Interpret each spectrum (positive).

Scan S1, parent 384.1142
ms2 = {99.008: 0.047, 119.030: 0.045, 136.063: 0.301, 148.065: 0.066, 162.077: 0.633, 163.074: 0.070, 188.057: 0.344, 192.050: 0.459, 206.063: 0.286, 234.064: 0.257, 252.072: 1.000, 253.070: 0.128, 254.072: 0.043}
Neutral formula C14H17N5O8 ([M+H]+); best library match S-N6-succinyladenosine, SMILES O=C(O)CC(Nc1ncnc2c1ncn2C1OC(CO)C(O)C1O)C(=O)O. Retention 141 s.
Peaks:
m/z 234.064 C9H8N5O3+
m/z 252.072 C9H10N5O4+

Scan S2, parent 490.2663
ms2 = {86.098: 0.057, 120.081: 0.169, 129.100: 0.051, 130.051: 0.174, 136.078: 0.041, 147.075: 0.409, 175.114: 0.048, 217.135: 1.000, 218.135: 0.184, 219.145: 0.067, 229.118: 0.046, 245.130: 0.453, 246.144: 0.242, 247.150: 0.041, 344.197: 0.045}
Likely formula C24H35N5O6 ([M+H]+, ion C24H36N5O6+). Retention 179 s.
Peaks:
m/z 86.098 C5H12N+
m/z 120.081 C8H10N+
m/z 130.051 C5H8NO3+
m/z 217.135 C13H17N2O+
m/z 219.145 C8H19N4O3+
m/z 229.118 C10H17N2O4+
m/z 246.144 C10H20N3O4+
m/z 344.197 C19H26N3O3+
Possible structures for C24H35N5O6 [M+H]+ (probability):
0.21 CC(C)C(NC(=O)C(Cc1ccccc1)NC(=O)C1CCCN1)C(=O)NC(CCC(N)=O)C(=O)O (in silico)
0.79 none of these

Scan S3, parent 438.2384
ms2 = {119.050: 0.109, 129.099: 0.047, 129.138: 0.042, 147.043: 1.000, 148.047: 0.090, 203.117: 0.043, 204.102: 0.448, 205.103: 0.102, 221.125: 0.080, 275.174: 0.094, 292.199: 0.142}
C25H31N3O4, [M+H]+: Dicoumaroyl Spermidine or an isomer (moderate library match). O=C(C=Cc1ccc(O)cc1)NCCCCNCCCNC(=O)C=Cc1ccc(O)cc1. Retention 216 s.
Peaks:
m/z 119.050 C8H7O+
m/z 129.138 C7H17N2+
m/z 147.043 C9H7O2+
m/z 203.117 C12H15N2O+
m/z 204.102 C12H14NO2+
m/z 275.174 C16H23N2O2+

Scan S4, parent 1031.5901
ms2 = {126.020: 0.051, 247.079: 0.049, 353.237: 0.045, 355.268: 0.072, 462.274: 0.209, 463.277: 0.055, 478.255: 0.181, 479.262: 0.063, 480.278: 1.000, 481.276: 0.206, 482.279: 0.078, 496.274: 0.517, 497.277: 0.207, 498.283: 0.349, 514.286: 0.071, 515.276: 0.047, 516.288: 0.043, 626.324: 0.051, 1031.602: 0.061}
The ion is C52H91N2O14S2+. Retention 262 s.
Peaks:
m/z 126.020 C5H4NO3+
m/z 353.237 C17H37O5S+
m/z 355.268 C21H39O2S+
m/z 1031.602 C52H91N2O14S2+ (precursor)
Possible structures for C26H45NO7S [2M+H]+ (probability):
0.30 taurohyocholic acid, CC(CCC(=O)NCCS(=O)(=O)O)C1CCC2C3C(O)C(O)C4CC(O)CCC4(C)C3CCC12C
0.13 Taurocholic acid, CC(CCC(=O)NCCS(=O)(=O)O)C1CCC2C3C(O)CC4CC(O)CCC4(C)C3CC(O)C12C
0.57 none of these

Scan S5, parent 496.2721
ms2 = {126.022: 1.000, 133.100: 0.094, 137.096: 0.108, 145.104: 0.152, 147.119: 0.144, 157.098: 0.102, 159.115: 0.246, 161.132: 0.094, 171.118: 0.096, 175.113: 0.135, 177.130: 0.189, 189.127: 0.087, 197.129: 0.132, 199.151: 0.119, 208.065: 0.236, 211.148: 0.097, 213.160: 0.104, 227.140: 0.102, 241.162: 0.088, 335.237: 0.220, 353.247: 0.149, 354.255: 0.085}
The ion is C26H42NO6S+. Retention 266 s.
Peaks:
m/z 126.022 C2H8NO3S+
m/z 133.100 C10H13+
m/z 137.096 C9H13O+
m/z 145.104 C8H17S+
m/z 147.119 C8H19S+
m/z 159.115 C12H15+
m/z 161.132 C12H17+
m/z 175.113 C12H15O+
m/z 177.130 C9H21OS+
m/z 189.127 C13H17O+
m/z 199.151 C12H23S+
m/z 208.065 C7H14NO4S+
m/z 211.148 C16H19+
m/z 241.162 C14H25OS+

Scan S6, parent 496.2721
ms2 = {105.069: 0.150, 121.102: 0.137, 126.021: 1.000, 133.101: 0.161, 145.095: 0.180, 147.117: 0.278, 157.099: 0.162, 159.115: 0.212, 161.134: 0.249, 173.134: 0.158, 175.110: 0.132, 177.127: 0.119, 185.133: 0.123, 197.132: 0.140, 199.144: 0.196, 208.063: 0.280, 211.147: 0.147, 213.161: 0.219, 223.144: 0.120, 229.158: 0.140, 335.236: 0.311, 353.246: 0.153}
The ion is C26H42NO6S+. Retention 267 s.
Peaks:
m/z 105.069 C8H9+
m/z 121.102 C9H13+
m/z 126.021 C2H8NO3S+
m/z 133.101 C10H13+
m/z 147.117 C11H15+
m/z 157.099 C12H13+
m/z 159.115 C12H15+
m/z 173.134 C10H21S+
m/z 175.110 C12H15O+
m/z 177.127 C12H17O+
m/z 185.133 C14H17+
m/z 197.132 C15H17+
m/z 208.063 C7H14NO4S+
m/z 211.147 C16H19+
m/z 213.161 C16H21+
m/z 229.158 C16H21O+

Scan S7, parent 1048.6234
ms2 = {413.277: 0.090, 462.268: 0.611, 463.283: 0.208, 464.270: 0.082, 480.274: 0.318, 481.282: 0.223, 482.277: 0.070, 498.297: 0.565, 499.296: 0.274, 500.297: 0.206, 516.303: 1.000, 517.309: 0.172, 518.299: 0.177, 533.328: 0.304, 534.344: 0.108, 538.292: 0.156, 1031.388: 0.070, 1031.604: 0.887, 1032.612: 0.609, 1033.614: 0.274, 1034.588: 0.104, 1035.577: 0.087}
The ion is C52H94N3O14S2+. Another ion of the same compound would help confirm this. Retention 276 s.

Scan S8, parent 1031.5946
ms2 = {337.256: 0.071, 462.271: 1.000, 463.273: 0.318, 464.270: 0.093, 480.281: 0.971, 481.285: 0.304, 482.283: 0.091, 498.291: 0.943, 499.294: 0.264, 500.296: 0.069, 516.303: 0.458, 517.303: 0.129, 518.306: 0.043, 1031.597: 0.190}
The ion is C52H91N2O14S2+. Class: Steroids and steroid derivatives. Retention 280 s.

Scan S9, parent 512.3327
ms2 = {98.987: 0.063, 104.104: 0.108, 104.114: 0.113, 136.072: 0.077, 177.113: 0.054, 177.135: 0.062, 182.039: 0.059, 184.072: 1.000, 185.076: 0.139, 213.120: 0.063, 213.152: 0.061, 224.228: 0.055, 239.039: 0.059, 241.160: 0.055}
The ion is C24H51NO8P+. Retention 327 s.
Peaks:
m/z 177.113 C8H17O4+
m/z 184.072 C5H15NO4P+
m/z 241.160 C17H21O+

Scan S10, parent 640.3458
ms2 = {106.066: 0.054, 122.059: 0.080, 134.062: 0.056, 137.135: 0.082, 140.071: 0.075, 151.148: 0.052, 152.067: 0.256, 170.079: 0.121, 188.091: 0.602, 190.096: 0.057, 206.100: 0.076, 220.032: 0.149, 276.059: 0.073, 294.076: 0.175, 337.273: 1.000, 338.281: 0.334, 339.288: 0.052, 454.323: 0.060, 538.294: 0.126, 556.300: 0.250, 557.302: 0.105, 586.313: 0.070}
Likely formula C29H54NO12P ([M+H]+, ion C29H55NO12P+). Retention 372 s.
Peaks:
m/z 106.066 C7H8N+
m/z 122.059 C7H8NO+
m/z 140.071 C7H10NO2+
m/z 151.148 C11H19+
m/z 170.079 C8H12NO3+
m/z 188.091 C8H14NO4+
m/z 206.100 C8H16NO5+
m/z 337.273 C21H37O3+
m/z 339.288 C21H39O3+
m/z 556.300 C28H47NO8P+ (CH8O4 lost)
m/z 586.313 C29H49NO9P+ (3 H2O lost)
Possible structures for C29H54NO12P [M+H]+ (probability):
0.44 CCCCCC=CCC=CCCCCCCCC(=O)OCC(O)COP(=O)(O)OCCNCC1(O)OCC(O)C(O)C1O
0.27 CCCCCC=CCC=CCCCCCCCC(=O)OC(CO)COP(=O)(O)OCCNCC1(O)OCC(O)C(O)C1O
0.06 Hexosyl LPE 18:2, CCCCCC=CCC=CCCCCCCCC(=O)OC(CO)COP(=O)(O)OCCNC1OC(CO)C(O)C(O)C1O
0.23 none of these

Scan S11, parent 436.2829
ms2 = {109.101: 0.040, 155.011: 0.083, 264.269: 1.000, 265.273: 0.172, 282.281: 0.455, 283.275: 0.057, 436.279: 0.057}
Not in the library, but it fragments like LPE O-18:1 offset by -30.0470 = -C2H6. (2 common, 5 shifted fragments) Ion C21H43NO6P+, neutral C21H42NO6P. The link is tentative. Retention 381 s.
Peaks:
m/z 155.011 C3H8O5P+
m/z 264.269 C18H34N+
m/z 282.281 C18H36NO+
m/z 436.279 C21H43NO6P+ (precursor)

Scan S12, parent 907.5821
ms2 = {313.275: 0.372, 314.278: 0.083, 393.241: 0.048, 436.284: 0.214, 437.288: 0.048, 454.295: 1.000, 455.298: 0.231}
The ion is C42H89N2O14P2+. Retention 395 s.

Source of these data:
Sample origin: Mus musculus
MS platform: maXis
Study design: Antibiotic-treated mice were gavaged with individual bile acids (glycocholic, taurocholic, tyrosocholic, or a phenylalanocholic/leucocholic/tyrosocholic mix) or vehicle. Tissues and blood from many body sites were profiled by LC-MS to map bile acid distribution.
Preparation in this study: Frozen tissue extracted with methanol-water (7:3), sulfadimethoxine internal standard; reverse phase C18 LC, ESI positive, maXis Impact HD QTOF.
Run details: method: C18 reverse phase, ESI positive, maXis Impact HD; treatment: gavage of phenylalanocholic, leucocholic and tyrosocholic acid mix; extract: methanol-water (7:3); background: antibiotic treated (ampicillin, vancomycin, neomycin, metronidazole); health: healthy; material: stomach
Dataset: Antibiotic Mice All Tissue
